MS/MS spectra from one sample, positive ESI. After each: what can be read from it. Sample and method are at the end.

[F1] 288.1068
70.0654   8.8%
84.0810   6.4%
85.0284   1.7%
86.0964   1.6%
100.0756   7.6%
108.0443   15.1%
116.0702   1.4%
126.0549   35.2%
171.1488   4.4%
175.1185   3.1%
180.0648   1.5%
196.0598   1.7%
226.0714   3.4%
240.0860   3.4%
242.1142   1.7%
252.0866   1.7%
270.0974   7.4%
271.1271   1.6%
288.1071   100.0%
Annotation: Ion C12H18NO7+; neutral C12H17NO7, RDBE 5; structure open. Eluted at 0.3 min.
Peaks:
- 288.1071 = precursor
- 270.0974 = C12H16NO6+
- 252.0866 = C12H14NO5+
- 240.0860 = C11H14NO5+
- 226.0714 = C10H12NO5+
- 196.0598 = C9H10NO4+
- 180.0648 = C9H10NO3+
- 126.0549 = C6H8NO2+
- 116.0702 = C5H10NO2+
- 108.0443 = C6H6NO+
- 100.0756 = C5H10NO+
- 86.0964 = C5H12N+
- 85.0284 = C4H5O2+
- 84.0810 = C5H10N+
- 70.0654 = C4H8N+

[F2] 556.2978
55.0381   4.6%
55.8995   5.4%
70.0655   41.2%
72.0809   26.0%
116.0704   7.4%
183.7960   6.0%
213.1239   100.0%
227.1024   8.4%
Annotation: Composition C25H42N5O9+; not identified further. Likely class: Polypeptides. Eluted at 2.3 min.
Peaks:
- 227.1024 = C10H15N2O4+
- 213.1239 = C10H17N2O3+
- 116.0704 = C5H10NO2+
- 72.0809 = C4H10N+
- 70.0655 = C4H8N+

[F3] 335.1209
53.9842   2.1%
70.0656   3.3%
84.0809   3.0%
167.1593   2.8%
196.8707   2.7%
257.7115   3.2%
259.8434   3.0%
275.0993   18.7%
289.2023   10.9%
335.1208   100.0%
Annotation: Composition C14H20N2NaO6+; not identified further. Likely class: Carboxylic acids and derivatives. This ion alone may not settle the call. Eluted at 2.3 min.
Peaks:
- 335.1208 = precursor
- 275.0993 = C12H16N2NaO4+
- 84.0809 = C5H10N+
- 70.0656 = C4H8N+

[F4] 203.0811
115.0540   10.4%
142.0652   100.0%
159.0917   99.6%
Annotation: Composition C11H11N2O2+; not identified further. Eluted at 3.9 min.
Peaks:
- 159.0917 = C10H11N2+
- 142.0652 = C10H8N+
- 115.0540 = C9H7+

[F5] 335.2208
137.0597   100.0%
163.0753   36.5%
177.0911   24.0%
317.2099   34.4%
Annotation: Composition C20H31O4+; not identified further. Eluted at 4.4 min.
Peaks:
- 317.2099 = C20H29O3+
- 177.0911 = C11H13O2+
- 163.0753 = C10H11O2+
- 137.0597 = C8H9O2+

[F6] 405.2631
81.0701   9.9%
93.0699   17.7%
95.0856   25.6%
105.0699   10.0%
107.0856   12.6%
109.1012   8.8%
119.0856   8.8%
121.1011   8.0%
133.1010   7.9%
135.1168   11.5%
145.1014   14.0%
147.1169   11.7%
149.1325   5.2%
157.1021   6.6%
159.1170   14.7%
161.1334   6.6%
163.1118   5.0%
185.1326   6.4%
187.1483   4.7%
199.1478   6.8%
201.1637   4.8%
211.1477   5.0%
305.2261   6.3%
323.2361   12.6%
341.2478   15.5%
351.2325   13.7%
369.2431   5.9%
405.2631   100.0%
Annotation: Level 3: related to the [M+H]+ ion of 12-Ketolithocholic acid, CC(CCC(=O)O)C1CCC2C3CCC4CC(O)CCC4(C)C3CC(=O)C12C, with +O -H2 (+13.9793 Da). So [M+H]+ of C24H36O5. The scaffold is a hypothesis. Eluted at 4.9 min.
Peaks:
- 405.2631 = precursor
- 369.2431 = C24H33O3+
- 351.2325 = C24H31O2+
- 341.2478 = C23H33O2+
- 323.2361 = C23H31O+
- 201.1637 = C15H21+
- 199.1478 = C15H19+
- 187.1483 = C14H19+
- 185.1326 = C14H17+
- 163.1118 = C11H15O+
- 161.1334 = C12H17+
- 159.1170 = C12H15+
- 157.1021 = C12H13+
- 149.1325 = C11H17+
- 147.1169 = C11H15+
- 145.1014 = C11H13+
- 135.1168 = C10H15+
- 133.1010 = C10H13+
- 121.1011 = C9H13+
- 119.0856 = C9H11+
- 109.1012 = C8H13+
- 107.0856 = C8H11+
- 105.0699 = C8H9+
- 95.0856 = C7H11+
- 93.0699 = C7H9+
- 81.0701 = C6H9+

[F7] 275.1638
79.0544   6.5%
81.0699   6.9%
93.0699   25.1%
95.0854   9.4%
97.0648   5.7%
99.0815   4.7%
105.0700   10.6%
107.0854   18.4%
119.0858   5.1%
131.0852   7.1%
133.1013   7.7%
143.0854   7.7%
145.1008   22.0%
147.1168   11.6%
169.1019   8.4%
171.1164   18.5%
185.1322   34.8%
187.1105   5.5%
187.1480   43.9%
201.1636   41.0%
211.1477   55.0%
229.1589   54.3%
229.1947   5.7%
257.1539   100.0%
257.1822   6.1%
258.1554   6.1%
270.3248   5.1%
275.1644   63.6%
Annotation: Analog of Haageanolide (C=C1C(=O)OC2C=C(C)CCC=C(C)C(O)CC12); mass difference +26.0157, +C2H2. That gives C17H22O3 ([M+H]+). The formula is firmer than the structure. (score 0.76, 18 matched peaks). Eluted at 4.9 min.
Peaks:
- 275.1644 = precursor
- 257.1539 = C17H21O2+
- 229.1589 = C16H21O+
- 211.1477 = C16H19+
- 201.1636 = C15H21+
- 187.1480 = C14H19+
- 185.1322 = C14H17+
- 171.1164 = C13H15+
- 169.1019 = C13H13+
- 147.1168 = C11H15+
- 145.1008 = C11H13+
- 143.0854 = C11H11+
- 133.1013 = C10H13+
- 131.0852 = C10H11+
- 119.0858 = C9H11+
- 107.0854 = C8H11+
- 105.0700 = C8H9+
- 95.0854 = C7H11+
- 93.0699 = C7H9+
- 81.0699 = C6H9+

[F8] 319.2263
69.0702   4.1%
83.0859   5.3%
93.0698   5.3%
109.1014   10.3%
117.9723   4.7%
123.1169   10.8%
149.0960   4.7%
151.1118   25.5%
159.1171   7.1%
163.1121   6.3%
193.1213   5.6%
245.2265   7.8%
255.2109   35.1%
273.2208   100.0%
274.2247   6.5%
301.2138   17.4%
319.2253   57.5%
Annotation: C20H31O3+; most likely C20H30O3 as [M+H]+. No structure assigned. Likely class: Prenol lipids. Eluted at 5.1 min.
Chance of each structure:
- Isosteviol, CC12CCC3C(CCC4C(C)(C(=O)O)CCCC34C)(CC1=O)C2 as [M+H]+ 0.12
- Steviol, C=C1CC23CCC4C(C)(C(=O)O)CCCC4(C)C2CCC1(O)C3 as [M+H]+ 0.09
- C=C1CCC2C(C)(C(=O)O)CCCC2(C)C1CCC(=CCO)CO as [M+H-H2O]+ 0.07
- CC(C)C1=CC2(O)CCC3C(C)(C)CCCC34C(=O)OC24CC1 as [M+H]+ 0.05
- not listed 0.67
Peaks:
- 319.2253 = precursor
- 273.2208 = C19H29O+
- 255.2109 = C19H27+
- 245.2265 = C18H29+
- 163.1121 = C11H15O+
- 159.1171 = C12H15+
- 151.1118 = C10H15O+
- 149.0960 = C10H13O+
- 123.1169 = C9H15+
- 109.1014 = C8H13+
- 93.0698 = C7H9+
- 83.0859 = C6H11+
- 69.0702 = C5H9+

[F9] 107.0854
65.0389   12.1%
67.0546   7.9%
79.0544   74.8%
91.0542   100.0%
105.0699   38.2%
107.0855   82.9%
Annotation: Composition C8H11+; not identified further. Eluted at 5.8 min.
Peaks:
- 107.0855 = precursor
- 91.0542 = C7H7+
- 79.0544 = C6H7+
- 67.0546 = C5H7+
- 65.0389 = C5H5+

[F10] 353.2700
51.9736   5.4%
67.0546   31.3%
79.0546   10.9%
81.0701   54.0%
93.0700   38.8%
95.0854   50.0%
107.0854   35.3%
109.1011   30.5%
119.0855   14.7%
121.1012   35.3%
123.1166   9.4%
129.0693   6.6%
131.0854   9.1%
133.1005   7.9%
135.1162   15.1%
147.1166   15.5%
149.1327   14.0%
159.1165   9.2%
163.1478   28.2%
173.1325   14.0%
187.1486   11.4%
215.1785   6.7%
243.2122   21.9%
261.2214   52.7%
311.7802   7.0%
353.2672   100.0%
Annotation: Lipid MG 18:3 (C21H36O4, [M+H]+); chains and positions are not fixed. Eluted at 5.9 min.
Peaks:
- 353.2672 = precursor
- 261.2214 = C18H29O+
- 187.1486 = C14H19+
- 173.1325 = C13H17+
- 163.1478 = C12H19+
- 159.1165 = C12H15+
- 149.1327 = C11H17+
- 147.1166 = C11H15+
- 135.1162 = C10H15+
- 133.1005 = C10H13+
- 131.0854 = C10H11+
- 129.0693 = C10H9+
- 123.1166 = C9H15+
- 121.1012 = C9H13+
- 119.0855 = C9H11+
- 109.1011 = C8H13+
- 107.0854 = C8H11+
- 95.0854 = C7H11+
- 93.0700 = C7H9+
- 81.0701 = C6H9+
- 79.0546 = C6H7+
- 67.0546 = C5H7+

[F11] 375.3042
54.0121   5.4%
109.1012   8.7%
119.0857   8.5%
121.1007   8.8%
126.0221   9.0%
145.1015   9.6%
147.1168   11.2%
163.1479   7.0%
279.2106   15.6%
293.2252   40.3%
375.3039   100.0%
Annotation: Composition C28H39+; not identified further. Eluted at 6.1 min.
Peaks:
- 375.3039 = precursor
- 293.2252 = C22H29+
- 279.2106 = C21H27+
- 163.1479 = C12H19+
- 147.1168 = C11H15+
- 145.1015 = C11H13+
- 121.1007 = C9H13+
- 119.0857 = C9H11+
- 109.1012 = C8H13+

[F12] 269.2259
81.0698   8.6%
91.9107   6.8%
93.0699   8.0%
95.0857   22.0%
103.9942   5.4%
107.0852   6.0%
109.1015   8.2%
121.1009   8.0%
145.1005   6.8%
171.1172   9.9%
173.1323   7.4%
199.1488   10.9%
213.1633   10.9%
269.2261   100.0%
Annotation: Composition C20H29+; not identified further. Eluted at 6.1 min.
Peaks:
- 269.2261 = precursor
- 213.1633 = C16H21+
- 199.1488 = C15H19+
- 173.1323 = C13H17+
- 171.1172 = C13H15+
- 145.1005 = C11H13+
- 121.1009 = C9H13+
- 109.1015 = C8H13+
- 107.0852 = C8H11+
- 95.0857 = C7H11+
- 93.0699 = C7H9+
- 81.0698 = C6H9+

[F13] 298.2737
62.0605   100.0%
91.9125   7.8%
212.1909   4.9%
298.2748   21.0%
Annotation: Composition C18H36NO2+; not identified further. Eluted at 6.7 min.
Peaks:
- 298.2748 = precursor
- 62.0605 = C2H8NO+

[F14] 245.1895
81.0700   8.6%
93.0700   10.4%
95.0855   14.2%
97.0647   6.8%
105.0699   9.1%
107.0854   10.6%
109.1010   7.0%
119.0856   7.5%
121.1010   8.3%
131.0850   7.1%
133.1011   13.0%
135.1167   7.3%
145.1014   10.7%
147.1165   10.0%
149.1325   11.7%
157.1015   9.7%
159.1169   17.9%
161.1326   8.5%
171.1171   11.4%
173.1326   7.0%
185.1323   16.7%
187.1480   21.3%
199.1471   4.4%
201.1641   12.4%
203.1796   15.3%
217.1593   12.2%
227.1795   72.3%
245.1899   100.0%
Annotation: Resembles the [M+H-H2O]+ spectrum of Dehydroepiandrosterone (CC12CCC3C(CC=C4CC(O)CCC43C)C1CCC2=O, m/z 271.2056); the precursor differs by -C2H2. That gives C17H25O+. Treat the relationship as a lead only. Eluted at 7.1 min.
Peaks:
- 245.1899 = precursor
- 227.1795 = C17H23+
- 203.1796 = C15H23+
- 201.1641 = C15H21+
- 187.1480 = C14H19+
- 185.1323 = C14H17+
- 173.1326 = C13H17+
- 171.1171 = C13H15+
- 161.1326 = C12H17+
- 159.1169 = C12H15+
- 157.1015 = C12H13+
- 149.1325 = C11H17+
- 147.1165 = C11H15+
- 145.1014 = C11H13+
- 135.1167 = C10H15+
- 133.1011 = C10H13+
- 131.0850 = C10H11+
- 121.1010 = C9H13+
- 119.0856 = C9H11+
- 109.1010 = C8H13+
- 107.0854 = C8H11+
- 105.0699 = C8H9+
- 97.0647 = C6H9O+
- 95.0855 = C7H11+
- 93.0700 = C7H9+
- 81.0700 = C6H9+

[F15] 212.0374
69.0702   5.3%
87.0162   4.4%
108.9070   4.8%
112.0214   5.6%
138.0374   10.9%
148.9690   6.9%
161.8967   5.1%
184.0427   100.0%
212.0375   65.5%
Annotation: Ion formula probably C9H10NO3S+. Eluted at 7.5 min.
Chance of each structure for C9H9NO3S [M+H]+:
- 4-methyl-2-(4-oxobut-1-enyl)-1,3-thiazole-5-carboxylic acid, Cc1nc(C=CCC=O)sc1C(=O)O 0.16
- CN1CCC(=O)c2c1sc(C=O)c2O 0.04
- not listed 0.80
Peaks:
- 212.0375 = precursor
- 184.0427 = C8H10NO2S+
- 138.0374 = C7H8NS+
- 112.0214 = C5H6NS+

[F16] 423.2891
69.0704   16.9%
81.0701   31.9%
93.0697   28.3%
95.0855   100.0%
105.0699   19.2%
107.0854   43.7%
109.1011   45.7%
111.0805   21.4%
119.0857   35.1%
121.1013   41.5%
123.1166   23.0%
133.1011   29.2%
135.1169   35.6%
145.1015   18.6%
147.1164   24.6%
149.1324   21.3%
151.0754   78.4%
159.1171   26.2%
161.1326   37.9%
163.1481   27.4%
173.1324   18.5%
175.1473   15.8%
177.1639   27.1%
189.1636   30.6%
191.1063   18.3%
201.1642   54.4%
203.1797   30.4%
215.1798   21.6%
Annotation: Composition C28H39O3+; not identified further. Eluted at 7.5 min.
Peaks:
- 215.1798 = C16H23+
- 203.1797 = C15H23+
- 201.1642 = C15H21+
- 191.1063 = C12H15O2+
- 189.1636 = C14H21+
- 177.1639 = C13H21+
- 175.1473 = C13H19+
- 173.1324 = C13H17+
- 163.1481 = C12H19+
- 161.1326 = C12H17+
- 159.1171 = C12H15+
- 151.0754 = C9H11O2+
- 149.1324 = C11H17+
- 147.1164 = C11H15+
- 145.1015 = C11H13+
- 135.1169 = C10H15+
- 133.1011 = C10H13+
- 123.1166 = C9H15+
- 121.1013 = C9H13+
- 119.0857 = C9H11+
- 111.0805 = C7H11O+
- 109.1011 = C8H13+
- 107.0854 = C8H11+
- 105.0699 = C8H9+
- 95.0855 = C7H11+
- 93.0697 = C7H9+
- 81.0701 = C6H9+
- 69.0704 = C5H9+

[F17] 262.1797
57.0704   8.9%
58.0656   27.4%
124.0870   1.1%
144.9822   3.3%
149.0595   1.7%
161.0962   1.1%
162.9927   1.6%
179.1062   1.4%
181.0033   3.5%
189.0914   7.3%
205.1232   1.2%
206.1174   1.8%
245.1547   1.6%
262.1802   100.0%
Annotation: Composition C16H24NO2+; not identified further. Eluted at 11.8 min.
Peaks:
- 262.1802 = precursor
- 245.1547 = C16H21O2+
- 206.1174 = C12H16NO2+
- 205.1232 = C13H17O2+
- 189.0914 = C12H13O2+
- 179.1062 = C11H15O2+
- 161.0962 = C11H13O+
- 149.0595 = C9H9O2+
- 58.0656 = C3H8N+
- 57.0704 = C4H9+

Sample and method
Species: Mus musculus
Acquired on: Q Exactive
Study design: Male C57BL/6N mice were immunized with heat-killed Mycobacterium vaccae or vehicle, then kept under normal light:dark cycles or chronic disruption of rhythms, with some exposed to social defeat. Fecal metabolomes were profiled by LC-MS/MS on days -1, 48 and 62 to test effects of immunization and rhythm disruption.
Setting: chronic disruption of rhythms
Strain: C57BL/6N
Treatment: vehicle (borate-buffered saline)
Time: day 48
Social defeat: SHC
Latitude and longitude as deposited: 40.10 N, 107.25 W
Method: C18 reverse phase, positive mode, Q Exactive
Material: feces
Study: ONR Primary - Stool
Repository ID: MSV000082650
